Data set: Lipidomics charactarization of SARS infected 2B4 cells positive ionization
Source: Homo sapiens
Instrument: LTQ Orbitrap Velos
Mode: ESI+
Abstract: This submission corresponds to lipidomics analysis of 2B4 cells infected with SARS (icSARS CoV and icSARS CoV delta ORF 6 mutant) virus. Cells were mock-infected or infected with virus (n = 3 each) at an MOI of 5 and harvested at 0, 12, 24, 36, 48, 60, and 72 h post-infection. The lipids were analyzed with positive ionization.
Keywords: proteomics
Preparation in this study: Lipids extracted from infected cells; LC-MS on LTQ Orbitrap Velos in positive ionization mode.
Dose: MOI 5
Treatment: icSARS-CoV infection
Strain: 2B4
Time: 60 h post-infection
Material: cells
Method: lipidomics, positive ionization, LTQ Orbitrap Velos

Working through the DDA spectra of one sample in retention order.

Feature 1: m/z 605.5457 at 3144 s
(93.0693,120) C7H9+
(95.0850,1000) C7H11+
(97.1006,541) C7H13+
(107.0848,133) C8H11+
(109.1005,724) C8H13+
(111.1161,263) C8H15+
(121.1003,406) C9H13+
(123.1160,319) C9H15+
(135.1159,408) C10H15+
(137.1314,132) C10H17+
(149.1314,191) C11H17+
(151.1469,79) C11H19+
(163.1468,67) C12H19+
(165.1628,76) C12H21+
(247.2401,109) C18H31+
(264.2669,59)
(265.2509,229) C18H33O+
(605.5453,596) precursor
-> Ion C39H73O4+, likely [M+H-H2O]+ of C39H74O5; structure open. Likely class: Glycerolipids. Estimated probability 0.95.

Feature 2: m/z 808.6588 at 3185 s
(155.8144,41)
(174.8764,44)
(184.0722,547)
(214.2106,46)
(252.2665,160) C17H34N+
(264.2670,1000) C18H34N+
(282.2777,99) C18H36NO+
(416.1095,46)
-> hexosylceramide; HexCer 18:1;O2/24:2; C48H89NO8; [M+H]+.

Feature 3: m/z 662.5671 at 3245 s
(95.0853,227) C7H11+
(105.0693,111) C8H9+
(109.1005,104) C8H13+
(117.0699,84) C9H9+
(119.0848,178) C9H11+
(121.0996,103) C9H13+
(131.0841,92) C10H11+
(133.1003,203) C10H13+
(147.1156,107) C11H15+
(161.1306,91) C12H17+
(171.1149,123) C13H15+
(185.1310,109) C14H17+
(203.1776,222) C15H23+
(269.2228,192) C20H29+
(341.3020,1000) C21H41O3+
(495.2642,304)
(551.3231,621)
(607.3856,188)
-> Tentative composition C41H76NO5+.

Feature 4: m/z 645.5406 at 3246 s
(95.0851,140) C7H11+
(109.1006,86) C8H13+
(119.0847,122) C9H11+
(121.1002,85) C9H13+
(133.1001,123) C10H13+
(161.1314,98) C12H17+
(171.1155,100) C13H15+
(175.1467,200) C13H19+
(185.1312,149) C14H17+
(189.1623,300) C14H21+
(199.1469,93) C15H19+
(203.1779,488) C15H23+
(245.2248,104) C18H29+
(259.2397,234) C19H31+
(269.2247,688) C20H29+
(287.2350,1000) C20H31O+
(341.3024,718) C21H41O3+
(361.2710,154) C23H37O3+
-> Ion C41H73O5+, likely [M+H]+ of C41H72O5; structure open. Likely class: Glycerolipids. Estimated probability 1.00.

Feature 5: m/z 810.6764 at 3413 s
(184.0723,332)
(252.2672,199) C17H34N+
(264.2671,1000) C18H34N+
(282.2775,88) C18H36NO+
-> Lipid: HexCer 18:1;O2/24:1 (C48H91NO8, [M+H]+). Double-bond positions are not determined.

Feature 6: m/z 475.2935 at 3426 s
(251.0447,140) C12H12O4P+
(307.1075,666) C16H20O4P+
(363.1694,1000) C20H28O4P+
(376.3908,321)
(377.3945,339)
(419.2316,533) C24H36O4P+ loss of C4H8
-> Ion C28H44O4P+, likely [M+H]+ of C28H43O4P; structure open. Estimated probability 0.96.
Chance of each structure for C28H43O4P [M+H]+: bis(2,4-ditert-butylphenyl) hydrogen phosphate, CC(C)(C)c1ccc(OP(=O)(O)Oc2ccc(C(C)(C)C)cc2C(C)(C)C)c(C(C)(C)C)c1: 34%; not listed: 66%

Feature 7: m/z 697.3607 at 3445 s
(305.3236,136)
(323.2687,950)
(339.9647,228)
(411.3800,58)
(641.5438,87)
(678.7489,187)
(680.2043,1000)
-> Unknown.

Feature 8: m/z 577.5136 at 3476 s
(93.0693,63) C7H9+
(95.0850,635) C7H11+
(97.1006,297) C7H13+
(107.0848,65) C8H11+
(109.1005,409) C8H13+
(111.1162,148) C8H15+
(121.1004,233) C9H13+
(123.1161,241) C9H15+
(135.1159,216) C10H15+
(137.1315,97) C10H17+
(149.1314,114) C11H17+
(151.1471,67) C11H19+
(163.1471,56) C12H19+
(165.1628,53) C12H21+
(239.2355,126) C16H31O+
(247.2401,96) C18H31+
(265.2509,203) C18H33O+
(577.5153,1000) precursor
-> Ion formula C37H69O4+; adduct and structure open. Likely class: Glycerolipids. Estimated probability 1.00.

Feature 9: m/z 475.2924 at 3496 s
(251.0451,179) C12H12O4P+
(307.1071,659) C16H20O4P+
(363.1692,1000) C20H28O4P+
(376.3922,56)
(377.3953,72)
(419.2315,351) C24H36O4P+ loss of C4H8
-> Ion C28H44O4P+, likely [M+H]+ of C28H43O4P; structure open. Likely class: Organic phosphoric acids and derivatives. Estimated probability 0.99.
Chance of each structure for C28H43O4P [M+H]+: bis(2,4-ditert-butylphenyl) hydrogen phosphate, CC(C)(C)c1ccc(OP(=O)(O)Oc2ccc(C(C)(C)C)cc2C(C)(C)C)c(C(C)(C)C)c1: 36%; not listed: 64%

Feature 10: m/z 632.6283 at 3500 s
(95.0849,151) C7H11+
(97.1005,89) C7H13+
(109.1004,105) C8H13+
(121.1003,48) C9H13+
(123.1158,54) C9H15+
(252.2670,87) C17H34N+
(262.2513,81) C18H32N+
(263.2537,63)
(264.2668,824) C18H34N+
(265.2701,77)
(266.2824,558) C18H36N+
(268.2977,53) C18H38N+
(282.2772,120) C18H36NO+
(284.2928,284) C18H38NO+
(292.2977,73) C20H38N+
(392.3861,126) C26H50NO+
(614.6194,332) C42H80NO+ loss of H2O
(632.6292,1000) precursor
-> Cer 18:1;O2/24:0, C42H83NO3, [M+H-H2O]+; ceramide by its class-specific fragments.

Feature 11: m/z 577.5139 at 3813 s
(93.0695,71) C7H9+
(95.0850,711) C7H11+
(97.1006,293) C7H13+
(107.0847,58) C8H11+
(109.1005,494) C8H13+
(111.1160,153) C8H15+
(121.1004,252) C9H13+
(123.1160,256) C9H15+
(135.1158,262) C10H15+
(137.1315,132) C10H17+
(149.1313,134) C11H17+
(151.1472,59) C11H19+
(163.1470,72) C12H19+
(165.1620,61) C12H21+
(239.2355,121) C16H31O+
(247.2401,100) C18H31+
(265.2508,200) C18H33O+
(577.5152,1000) precursor
-> Ion formula C37H69O4+; adduct and structure open. Likely class: Glycerolipids. Estimated probability 1.00.

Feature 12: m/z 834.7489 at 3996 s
(95.0850,188) C7H11+
(97.1007,86) C7H13+
(109.1004,141) C8H13+
(111.1164,56) C8H15+
(121.1005,98) C9H13+
(123.1160,82) C9H15+
(135.1157,104) C10H15+
(184.0722,1000)
(185.0756,126)
(237.2204,56) C16H29O+
(265.2512,121) C18H33O+
(535.4681,741) C34H63O4+
(549.4833,429) C35H65O4+
(561.4917,80)
(563.4998,336) C36H67O4+
(575.4984,178) C37H67O4+
(589.5148,358) C38H69O4+
(603.5327,76) C39H71O4+
-> [M+NH4]+ of TG 49:2, C52H96O6 (rule-based lipid annotation). Sum composition; the individual chains are not resolved.

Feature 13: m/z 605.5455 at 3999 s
(93.0691,112) C7H9+
(95.0849,1000) C7H11+
(97.1005,500) C7H13+
(107.0846,135) C8H11+
(109.1004,692) C8H13+
(111.1160,260) C8H15+
(121.1003,406) C9H13+
(123.1159,345) C9H15+
(135.1157,422) C10H15+
(137.1314,118) C10H17+
(149.1312,199) C11H17+
(151.1465,91) C11H19+
(163.1465,68) C12H19+
(165.1625,59) C12H21+
(247.2401,129) C18H31+
(265.2506,286) C18H33O+
(267.2677,66) C18H35O+
(605.5440,808) precursor
-> Ion C39H73O4+, likely [M+H-H2O]+ of C39H74O5; structure open. Likely class: Glycerolipids. Estimated probability 0.95.

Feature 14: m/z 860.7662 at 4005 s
(95.0851,146) C7H11+
(97.1007,82) C7H13+
(109.1006,101) C8H13+
(111.1162,52) C8H15+
(121.1004,132) C9H13+
(123.1161,58) C9H15+
(135.1160,135) C10H15+
(137.1317,42) C10H17+
(149.1315,72) C11H17+
(184.0723,1000)
(185.0759,164)
(237.2199,93) C16H29O+
(251.2353,82) C17H31O+
(265.2511,102) C18H33O+
(561.4844,568) C36H65O4+
(575.4996,470) C37H67O4+
(589.5154,500) C38H69O4+
(603.5313,60) C39H71O4+
-> triacylglycerol; TG 51:3; C54H98O6; [M+NH4]+.

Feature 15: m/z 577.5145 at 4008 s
(93.0693,98) C7H9+
(95.0850,1000) C7H11+
(97.1006,418) C7H13+
(107.0848,108) C8H11+
(109.1005,669) C8H13+
(111.1161,186) C8H15+
(121.1003,361) C9H13+
(123.1160,329) C9H15+
(135.1158,362) C10H15+
(137.1315,162) C10H17+
(149.1313,176) C11H17+
(151.1470,90) C11H19+
(163.1471,67) C12H19+
(165.1626,80) C12H21+
(239.2353,145) C16H31O+
(247.2403,130) C18H31+
(265.2507,251) C18H33O+
(577.5152,901) precursor
-> Ion formula C37H69O4+; adduct and structure open. Likely class: Glycerolipids. Estimated probability 1.00.

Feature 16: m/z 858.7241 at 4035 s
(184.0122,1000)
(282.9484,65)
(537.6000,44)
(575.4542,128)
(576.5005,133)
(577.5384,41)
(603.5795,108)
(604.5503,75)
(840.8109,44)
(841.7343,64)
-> No annotation.

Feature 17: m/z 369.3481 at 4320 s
(95.0850,107) C7H11+
(109.1005,126) C8H13+
(121.1004,65) C9H13+
(123.1161,75) C9H15+
(135.1160,189) C10H15+
(147.1159,263) C11H15+
(149.1315,109) C11H17+
(161.1315,248) C12H17+
(175.1470,117) C13H19+
(189.1626,88) C14H21+
(203.1781,84) C15H23+
(215.1780,111) C16H23+
(233.2249,66) C17H29+
(243.2093,108) C18H27+
(257.2248,78) C19H29+
(259.2403,115) C19H31+
(287.2715,75) C21H35+ loss of C6H10
(369.3493,1000) precursor
-> Ion formula C27H45+; adduct and structure open. Estimated probability 1.00.

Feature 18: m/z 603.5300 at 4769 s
(93.0696,234) C7H9+
(95.0851,1000) C7H11+
(97.1006,347) C7H13+
(107.0848,141) C8H11+
(109.1005,511) C8H13+
(111.1160,168) C8H15+
(121.1004,520) C9H13+
(123.1161,292) C9H15+
(135.1163,464) C10H15+
(137.1314,85) C10H17+
(149.1315,166) C11H17+
(163.1477,88) C12H19+
(244.7523,70)
(348.0831,71)
(359.8174,71)
(374.1698,75)
(520.0792,71)
(558.4229,74)
-> The ion is best explained as C39H71O4+.

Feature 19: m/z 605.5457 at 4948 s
(93.0694,58) C7H9+
(95.0850,588) C7H11+
(97.1006,366) C7H13+
(107.0847,77) C8H11+
(109.1004,426) C8H13+
(111.1161,171) C8H15+
(121.1002,232) C9H13+
(123.1160,234) C9H15+
(135.1158,238) C10H15+
(137.1313,118) C10H17+
(149.1313,121) C11H17+
(151.1469,62) C11H19+
(163.1474,44) C12H19+
(165.1624,61) C12H21+
(247.2401,78) C18H31+
(265.2505,245) C18H33O+
(267.2663,64) C18H35O+
(605.5452,1000) precursor
-> Ion C39H73O4+, likely [M+H-H2O]+ of C39H74O5; structure open. Estimated probability 0.95.

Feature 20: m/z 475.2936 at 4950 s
(195.7989,48)
(251.0433,82) C12H12O4P+
(307.1076,405) C16H20O4P+
(363.1688,1000) C20H28O4P+
(419.2308,642) C24H36O4P+ loss of C4H8
-> Ion C28H44O4P+, likely [M+H]+ of C28H43O4P; structure open. Likely class: Organic phosphoric acids and derivatives. Estimated probability 0.99.
Chance of each structure for C28H43O4P [M+H]+: bis(2,4-ditert-butylphenyl) hydrogen phosphate, CC(C)(C)c1ccc(OP(=O)(O)Oc2ccc(C(C)(C)C)cc2C(C)(C)C)c(C(C)(C)C)c1: 36%; not listed: 64%
